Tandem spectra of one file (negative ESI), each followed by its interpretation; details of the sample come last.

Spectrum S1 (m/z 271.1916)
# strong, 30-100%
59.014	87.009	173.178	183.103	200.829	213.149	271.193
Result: Composition C15H27O4-; not identified further. Estimated probability 0.98. Eluted at 16.2 min. Energy setting: 30.
Fragment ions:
59.014 C2H3O2-
87.009 C3H3O3-
183.103 C10H15O3- (C5H12O lost)
213.149 C12H21O3- (C3H6O lost)
271.193 C15H27O4- (precursor)

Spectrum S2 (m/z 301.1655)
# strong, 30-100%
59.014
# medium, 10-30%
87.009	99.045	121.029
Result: Composition C15H25O6-; not identified further. Estimated probability 0.99. Eluted at 16.2 min. Energy setting: 30.
Fragment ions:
59.014 C2H3O2-
87.009 C3H3O3-
99.045 C5H7O2-
121.029 C7H5O2-

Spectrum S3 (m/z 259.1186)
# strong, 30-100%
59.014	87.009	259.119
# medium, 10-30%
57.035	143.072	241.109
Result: Composition C12H19O6-; not identified further. Estimated probability 0.99. Eluted at 16.2 min. Energy setting: 30.
Fragment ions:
57.035 C3H5O-
59.014 C2H3O2-
87.009 C3H3O3-
143.072 C7H11O3-
241.109 C12H17O5- (H2O lost)
259.119 C12H19O6- (precursor)

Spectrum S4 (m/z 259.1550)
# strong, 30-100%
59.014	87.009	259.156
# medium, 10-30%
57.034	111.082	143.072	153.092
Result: Composition C13H23O5-; not identified further. Estimated probability 1.00. Eluted at 16.2 min. Energy setting: 30.
Fragment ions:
57.034 C3H5O-
59.014 C2H3O2-
87.009 C3H3O3-
111.082 C7H11O-
143.072 C7H11O3-
153.092 C9H13O2-
259.156 C13H23O5- (precursor)

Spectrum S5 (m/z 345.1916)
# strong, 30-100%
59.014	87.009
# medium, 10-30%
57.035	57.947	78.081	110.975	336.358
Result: Composition C17H29O7-; not identified further. Estimated probability 0.98. Eluted at 16.2 min. Energy setting: 30.
Fragment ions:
57.035 C3H5O-
59.014 C2H3O2-
87.009 C3H3O3-

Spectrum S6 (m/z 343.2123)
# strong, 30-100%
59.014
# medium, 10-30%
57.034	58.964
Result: Composition C18H31O6-; not identified further. Estimated probability 0.98. Eluted at 16.2 min. Energy setting: 30.
Fragment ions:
57.034 C3H5O-
59.014 C2H3O2-

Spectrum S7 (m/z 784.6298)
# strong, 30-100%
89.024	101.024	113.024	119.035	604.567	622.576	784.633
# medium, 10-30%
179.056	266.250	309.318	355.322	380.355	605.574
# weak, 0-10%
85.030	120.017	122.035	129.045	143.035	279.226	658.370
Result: [M-H]- of HexCer 39:1;O3, C45H87NO9. Estimated probability 0.91. Eluted at 16.2 min. Energy setting: 30.
Fragment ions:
85.030 C4H5O2-
89.024 C3H5O3-
101.024 C4H5O3-
113.024 C5H5O3-
119.035 C4H7O4-
143.035 C6H7O4-
179.056 C6H11O6-
266.250 C17H32NO-
355.322 C22H43O3-
604.567 C39H74NO3-
622.576 C39H76NO4-
784.633 C45H86NO9- (precursor)

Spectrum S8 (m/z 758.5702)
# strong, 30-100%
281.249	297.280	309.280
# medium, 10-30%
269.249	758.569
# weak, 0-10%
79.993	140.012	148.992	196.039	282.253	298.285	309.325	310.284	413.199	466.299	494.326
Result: phosphatidylethanolamine; PE 37:1; C42H82NO8P; [M-H]-. Sum composition; the individual chains are not resolved. Eluted at 16.2 min. Energy setting: 30.
Fragment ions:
140.012 C2H7NO4P-
269.249 C17H33O2-
281.249 C18H33O2-
297.280 C19H37O2-
309.280 C20H37O2-
758.569 C42H81NO8P- (precursor)

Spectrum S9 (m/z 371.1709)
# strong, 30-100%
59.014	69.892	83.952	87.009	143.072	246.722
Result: Composition C18H27O8-; not identified further. Estimated probability 0.98. Eluted at 16.2 min. Energy setting: 30.
Fragment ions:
59.014 C2H3O2-
87.009 C3H3O3-
143.072 C7H11O3-

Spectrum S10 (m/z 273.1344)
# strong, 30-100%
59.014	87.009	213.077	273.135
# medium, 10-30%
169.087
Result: Composition C13H21O6-; not identified further. Estimated probability 1.00. Eluted at 16.2 min. Energy setting: 30.
Fragment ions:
59.014 C2H3O2-
87.009 C3H3O3-
169.087 C9H13O3-
213.077 C10H13O5- (C3H8O lost)
273.135 C13H21O6- (precursor)

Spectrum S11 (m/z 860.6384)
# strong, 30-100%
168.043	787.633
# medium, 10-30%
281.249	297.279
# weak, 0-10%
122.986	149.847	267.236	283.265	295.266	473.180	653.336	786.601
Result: phosphatidylcholine; PC 37:1; C45H88NO8P; [M+CH3COO]-. Eluted at 16.2 min. Energy setting: 30.
Fragment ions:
168.043 C4H11NO4P-
281.249 C18H33O2-
283.265 C18H35O2-
297.279 C19H37O2-
786.601 C44H85NO8P- (C3H6O2 lost)

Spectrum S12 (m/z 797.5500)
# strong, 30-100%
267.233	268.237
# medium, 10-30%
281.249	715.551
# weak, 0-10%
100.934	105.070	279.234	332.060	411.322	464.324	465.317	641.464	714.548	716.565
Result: Not annotated. Eluted at 16.2 min. Energy setting: 30.

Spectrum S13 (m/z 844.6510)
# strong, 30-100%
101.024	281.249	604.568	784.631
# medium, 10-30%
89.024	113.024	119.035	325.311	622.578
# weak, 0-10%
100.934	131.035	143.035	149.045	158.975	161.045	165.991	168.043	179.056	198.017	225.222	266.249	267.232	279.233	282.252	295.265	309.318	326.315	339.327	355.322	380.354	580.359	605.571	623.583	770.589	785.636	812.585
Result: C47H90NO11-; most likely C45H87NO9 as [M+CH3COO]-. No structure assigned. Estimated probability 0.95. Eluted at 16.2 min. Energy setting: 30.
Fragment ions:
89.024 C3H5O3-
101.024 C4H5O3-
113.024 C5H5O3-
119.035 C4H7O4-
179.056 C6H11O6-
266.249 C17H32NO-
281.249 C18H33O2-
295.265 C19H35O2-
325.311 C21H41O2-
355.322 C22H43O3-
380.354 C24H46NO2-
604.568 C39H74NO3-
622.578 C39H76NO4-
784.631 C45H86NO9- (C2H4O2 lost)

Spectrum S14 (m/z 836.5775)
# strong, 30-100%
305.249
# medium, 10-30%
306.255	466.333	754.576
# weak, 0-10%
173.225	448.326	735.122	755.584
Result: No confident match or formula. Eluted at 16.2 min. Energy setting: 30.

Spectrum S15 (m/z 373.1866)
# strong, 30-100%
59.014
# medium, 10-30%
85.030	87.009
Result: Composition C18H29O8-; not identified further. Estimated probability 0.99. Eluted at 16.2 min. Energy setting: 30.
Fragment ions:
59.014 C2H3O2-
85.030 C4H5O2-
87.009 C3H3O3-

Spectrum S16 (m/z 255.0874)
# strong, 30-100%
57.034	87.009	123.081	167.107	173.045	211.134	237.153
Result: Composition C12H15O6-; not identified further. Estimated probability 0.95. Eluted at 16.2 min. Energy setting: 30.
Fragment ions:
57.034 C3H5O-
87.009 C3H3O3-
123.081 C8H11O-
173.045 C7H9O5- (C5H6O lost)

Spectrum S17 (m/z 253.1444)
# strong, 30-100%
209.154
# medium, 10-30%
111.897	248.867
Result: Composition C14H21O4-; not identified further. Estimated probability 0.97. Eluted at 16.2 min. Energy setting: 30.
Fragment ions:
209.154 C13H21O2- (CO2 lost)
Chance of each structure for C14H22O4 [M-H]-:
0.15 C=C1C(=O)OC(CCCCCCCC)C1C(=O)O
0.85 none of these

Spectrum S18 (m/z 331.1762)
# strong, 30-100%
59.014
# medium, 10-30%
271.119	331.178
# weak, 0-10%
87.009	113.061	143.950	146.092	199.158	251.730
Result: Composition C16H27O7-; not identified further. Estimated probability 0.98. Eluted at 16.2 min. Energy setting: 30.
Fragment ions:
59.014 C2H3O2-
87.009 C3H3O3-
113.061 C6H9O2-
271.119 C13H19O6- (C3H8O lost)
331.178 C16H27O7- (precursor)

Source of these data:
Sample origin: Caenorhabditis elegans
Acquired on: Thermo Orbitrap ID-X Tribrid
Preparation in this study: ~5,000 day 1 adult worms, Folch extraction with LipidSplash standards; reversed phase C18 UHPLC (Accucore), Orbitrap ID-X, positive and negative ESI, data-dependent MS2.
Material: whole worms (day 1 adults)
Genotype: osm-8(dr170) mutant
Medium: NGM plates with OP50, 51 mM NaCl
Time: day 1 adult
Method: negative mode lipidomics, C18
Data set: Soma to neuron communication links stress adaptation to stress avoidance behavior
